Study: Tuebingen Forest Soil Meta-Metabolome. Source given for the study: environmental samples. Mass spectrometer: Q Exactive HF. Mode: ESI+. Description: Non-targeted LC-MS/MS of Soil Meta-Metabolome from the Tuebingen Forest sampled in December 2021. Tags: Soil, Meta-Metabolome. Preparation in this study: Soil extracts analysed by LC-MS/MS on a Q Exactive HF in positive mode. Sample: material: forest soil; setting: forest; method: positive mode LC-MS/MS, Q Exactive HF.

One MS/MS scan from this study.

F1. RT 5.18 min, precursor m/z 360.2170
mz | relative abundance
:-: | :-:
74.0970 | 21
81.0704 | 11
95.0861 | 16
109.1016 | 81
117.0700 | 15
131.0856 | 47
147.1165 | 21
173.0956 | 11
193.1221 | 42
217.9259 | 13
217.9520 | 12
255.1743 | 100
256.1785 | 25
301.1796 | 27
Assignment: The ion is C21H30NO4+. (p = 0.96).
Assigned peaks: 301.1796 C19H25O3+ loss of C2H5NO | 255.1743 C18H23O+ loss of C3H7NO3 | 193.1221 C12H17O2+ loss of C9H13NO2 | 173.0956 C12H13O+ loss of C9H17NO3 | 147.1165 C11H15+ | 131.0856 C10H11+ | 117.0700 C9H9+ | 109.1016 C8H13+ | 95.0861 C7H11+ | 81.0704 C6H9+
